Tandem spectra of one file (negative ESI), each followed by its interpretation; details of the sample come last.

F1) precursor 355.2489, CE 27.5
57.033|0.060
59.012|0.033
77.062|0.024
85.028|0.048
109.028|0.024
139.112|0.482 (C9H15O-)
141.128|0.656
142.131|0.028
169.122|0.035
171.138|0.519 (C10H19O2- loss of C10H16O3)
200.141|0.144
201.148|0.044
229.180|0.073 (C13H25O3- loss of C7H10O2)
311.259|1.000 (C19H35O3- loss of CO2)
312.263|0.067
328.760|0.027
355.249|0.641 (C20H35O5- precursor)
-> Composition C20H35O5-; not identified further.

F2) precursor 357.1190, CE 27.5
81.033|0.105
83.013|0.045
95.049|0.171
97.028|0.057
108.021|0.073
109.065|0.056
111.044|0.110
123.044|0.180
125.023|0.219
149.060|0.046
151.076|0.354
159.044|0.067
160.052|0.107 (C10H8O2-•)
165.091|0.144 (C10H13O2- loss of C6H8O7)
167.034|0.235
175.075|0.040
177.055|0.374 (C10H9O3- loss of C6H12O6)
178.063|0.100
187.039|0.068 (C11H7O3- loss of C5H14O6)
188.046|0.090
191.070|0.121
192.078|0.058
193.086|0.043 (C11H13O3- loss of C5H8O6)
195.066|1.000 (C10H11O4- loss of C6H10O5)
196.069|0.053
203.071|0.358 (C12H11O3- loss of C4H10O6)
206.059|0.085
207.065|0.080
221.081|0.283 (C12H13O4- loss of C4H8O5)
224.068|0.059
237.077|0.920 (C12H13O5- loss of C4H8O4)
238.080|0.061
267.088|0.188 (C13H15O6- loss of C3H6O3)
309.077|0.046
327.124|0.054
339.123|0.118
-> Likely formula C16H22O9 ([M-H]-, ion C16H21O9-).

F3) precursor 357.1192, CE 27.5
59.012|0.012
81.033|0.044
83.013|0.056
85.065|0.010
109.065|0.023
111.044|0.048
121.028|0.011
122.036|0.014
125.023|0.044
133.065|0.010
137.060|0.011
149.024|0.013
151.076|0.366 (C9H11O2-)
152.079|0.015
177.055|0.016
179.071|0.013
191.071|0.013
195.066|1.000 (C10H11O4- loss of C6H10O5)
196.069|0.058
201.055|0.014
207.066|0.010
209.081|0.030
219.066|0.246 (C12H11O4- loss of C4H10O5)
220.069|0.016
221.082|0.013
237.077|0.101 (C12H13O5- loss of C4H8O4)
249.076|0.031
-> Likely formula C16H22O9 ([M-H]-, ion C16H21O9-). Class: Organooxygen compounds.

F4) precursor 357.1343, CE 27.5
81.033|0.060
95.049|0.102
108.021|0.128
109.065|0.053
111.044|0.116
123.044|0.239
125.023|0.197
148.052|0.050
149.060|0.057 (C9H9O2-)
150.031|0.050
151.076|0.312 (C9H11O2-)
153.055|0.052
159.044|0.103
160.052|0.122 (C10H8O2-•)
165.092|0.118 (C10H13O2- loss of C10H8O4)
167.034|0.123 (C8H7O4- loss of C12H14O2)
174.032|0.056
175.075|0.053
177.055|0.447 (C10H9O3- loss of C10H12O3)
178.062|0.156
187.039|0.083
188.047|0.101
191.071|0.188 (C11H11O3- loss of C9H10O3)
192.078|0.069
193.086|0.058
195.066|0.997 (C10H11O4- loss of C10H10O2)
203.071|0.647 (C12H11O3- loss of C8H10O3)
206.058|0.123 (C11H10O4-•)
221.081|0.428 (C12H13O4- loss of C8H8O2)
224.069|0.125 (C11H12O5-•)
237.076|1.000 (C12H13O5- loss of C8H8O)
238.079|0.069
267.087|0.249 (C13H15O6- loss of C7H6)
309.078|0.059 (C18H13O5- loss of C2H8O)
327.124|0.104 (C19H19O5- loss of CH2O)
339.124|0.210 (C20H19O5- loss of H2O)
-> Likely formula C20H22O6 ([M-H]-, ion C20H21O6-).

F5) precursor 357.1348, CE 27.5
59.013|0.067
108.021|0.222
123.044|0.364
145.028|0.040
147.044|0.049
148.052|0.076
149.024|0.045 (C8H5O3-)
149.060|0.091
150.032|0.070
159.045|0.150 (C10H7O2- loss of C10H14O4)
160.052|0.271 (C10H8O2-•)
162.031|0.048
174.032|0.096
175.076|0.089 (C11H11O2- loss of C9H10O4)
176.047|0.054
177.055|0.831 (C10H9O3- loss of C10H12O3)
178.063|0.302 (C10H10O3-•)
187.039|0.147 (C11H7O3- loss of C9H14O3)
188.047|0.193
191.071|0.305 (C11H11O3- loss of C9H10O3)
192.078|0.105
195.066|0.054 (C10H11O4- loss of C10H10O2)
203.071|1.000 (C12H11O3- loss of C8H10O3)
204.075|0.078
206.058|0.220 (C11H10O4-•)
210.053|0.094
220.074|0.055
221.081|0.718 (C12H13O4- loss of C8H8O2)
224.069|0.181 (C11H12O5-•)
291.066|0.046 (C18H11O4- loss of C2H10O2)
309.076|0.051 (C18H13O5- loss of C2H8O)
313.108|0.078 (C18H17O5- loss of C2H4O)
315.182|0.068
327.123|0.076 (C19H19O5- loss of CH2O)
339.124|0.307 (C20H19O5- loss of H2O)
357.135|0.232 (C20H21O6- precursor)
-> Likely formula C20H22O6 ([M-H]-, ion C20H21O6-).

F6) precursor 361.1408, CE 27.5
59.013|0.169
71.012|0.065
89.023|0.051
93.033|0.053
110.060|0.033
122.060|0.137
137.023|0.041
144.045|0.038
145.053|0.149 (C9H7NO-•)
146.060|0.080
148.039|0.052
160.040|0.531 (C9H6NO2-)
161.048|0.213 (C9H7NO2-•)
162.055|0.052
176.034|0.114
177.042|0.098
188.034|0.038
189.042|0.511 (C10H7NO3-•)
190.050|0.051
192.030|0.043 (C9H6NO4- loss of C9H15NO2)
193.037|0.175
221.032|0.158 (C10H7NO5-•)
221.068|0.174
243.114|0.056 (C14H15N2O2- loss of C4H6O4)
253.059|0.047
255.114|0.155 (C15H15N2O2- loss of C3H6O4)
267.114|0.284 (C16H15N2O2- loss of C2H6O4)
283.109|0.033
285.123|0.041
299.103|0.164 (C16H15N2O4- loss of C2H6O2)
311.104|0.483 (C17H15N2O4- loss of CH6O2)
329.115|0.147 (C17H17N2O5- loss of CH4O)
331.130|0.269 (C17H19N2O5- loss of CH2O)
343.130|1.000 (C18H19N2O5- loss of H2O)
344.132|0.081
361.141|0.190 (C18H21N2O6- precursor)
-> Composition C18H21N2O6-; not identified further.

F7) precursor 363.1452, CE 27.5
59.013|0.793
60.016|0.010
121.028|0.021
135.044|0.049 (C8H7O2-)
161.060|0.021
162.067|0.011
176.083|0.017
190.099|0.389 (C12H14O2-•)
191.103|0.031
204.079|0.016
205.086|0.024
222.089|0.348 (C12H14O4-•)
223.093|0.018
231.139|0.599 (C15H19O2- loss of C4H4O5)
232.142|0.049
250.085|0.015
259.134|1.000 (C16H19O3- loss of C3H4O4)
260.138|0.096
303.123|0.034
310.206|0.010
321.134|0.014
-> Likely formula C19H24O7 ([M-H]-, ion C19H23O7-).

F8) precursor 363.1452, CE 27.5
59.013|0.310
71.013|0.012
131.037|0.013
144.044|0.013
146.036|0.019
146.060|0.026
147.044|0.187
161.024|0.142 (C9H5O3-)
161.060|0.023
162.030|0.012
162.068|0.029
175.039|0.403 (C10H7O3- loss of C9H16O4)
175.075|0.034
176.043|0.016
185.060|0.049 (C12H9O2- loss of C7H14O5)
189.055|0.021
189.092|0.012
190.051|0.019
200.083|0.050
202.063|0.014
203.069|0.016
204.078|0.020
217.087|0.015
218.094|0.257 (C13H14O3-•)
219.097|0.020
231.138|0.021
259.134|1.000 (C16H19O3- loss of C3H4O4)
260.137|0.087
303.123|0.042 (C17H19O5- loss of C2H4O2)
-> Composition C19H23O7-; not identified further.

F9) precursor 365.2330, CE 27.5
57.033|0.022
59.013|0.080
91.039|0.010
111.080|0.110
137.097|0.010
167.107|0.024
175.030|0.010
177.128|0.019
179.107|0.022
195.139|0.064 (C12H19O2- loss of C9H14O3)
201.025|0.025
247.207|0.023
273.187|0.015
291.197|1.000 (C18H27O3- loss of C3H6O2)
292.201|0.078
-> Composition C21H33O5-; not identified further.

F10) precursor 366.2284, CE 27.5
55.017|0.010
66.033|0.012
69.033|0.182
70.086|0.028
71.013|0.013
71.049|0.016
80.025|0.010
82.065|0.037
109.016|0.087
124.003|0.023
124.039|0.010
140.071|0.020
140.107|0.058
150.092|0.016
152.071|0.184 (C8H10NO2-)
153.128|0.050 (C10H17O-)
168.102|1.000 (C9H14NO2- loss of C11H18O3)
169.106|0.041
169.159|0.025
179.143|0.029
181.159|0.089 (C12H21O- loss of C8H11NO4)
193.159|0.040 (C13H21O- loss of C7H11NO4)
209.154|0.013
227.080|0.018
266.249|0.011
276.232|0.010
294.244|0.014
304.228|0.095 (C19H30NO2- loss of CH2O3)
305.232|0.014
322.239|0.723 (C19H32NO3- loss of CO2)
323.242|0.069
354.227|0.014
366.228|0.107 (C20H32NO5- precursor)
-> Likely formula C20H33NO5 ([M-H]-, ion C20H32NO5-).

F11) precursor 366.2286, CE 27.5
57.033|0.016
59.013|0.033
69.033|0.201
71.013|0.020
82.065|0.028
109.016|0.116
121.029|0.034
124.003|0.029
124.039|0.013
140.071|0.018
140.107|0.072 (C8H14NO-)
152.071|0.235 (C8H10NO2-)
153.128|0.055 (C10H17O-)
168.102|1.000 (C9H14NO2- loss of C11H18O3)
169.105|0.024
169.159|0.030
179.144|0.039
181.159|0.092 (C12H21O- loss of C8H11NO4)
186.955|0.017
193.159|0.037
209.045|0.022
227.080|0.027
294.243|0.024
304.229|0.104 (C19H30NO2- loss of CH2O3)
305.232|0.024
322.239|0.812 (C19H32NO3- loss of CO2)
323.242|0.079
337.299|0.013
366.230|0.078 (C20H32NO5- precursor)
-> Likely formula C20H33NO5 ([M-H]-, ion C20H32NO5-).

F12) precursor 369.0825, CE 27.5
57.033|0.014
59.013|0.105
61.987|0.020
71.013|0.049
72.992|0.018
85.028|0.062
87.008|0.096
89.023|0.010
93.033|0.017
99.008|0.015
101.023|0.013
103.003|0.033
105.070|0.027
109.029|0.011
111.008|0.012
112.987|0.049 (C4HO4-)
113.023|0.019
115.054|0.016
119.049|0.055
123.044|0.011
125.023|0.025
129.018|0.021
131.049|0.032
133.065|0.040 (C9H9O-)
135.044|0.018
137.024|0.017
146.081|0.012
147.045|0.020
149.060|0.022
163.039|0.016
165.054|0.011
165.092|0.029
177.055|0.022
223.045|0.027
237.077|1.000 (C12H13O5- loss of C4H4O5)
238.079|0.048
-> Composition C16H17O10-; not identified further.

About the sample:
Source given for the study: Indigofera bungeana
MS platform: Q Exactive
Study: Reference metabolome of Indigofera bungeana, several tissues, redundant spectra removed
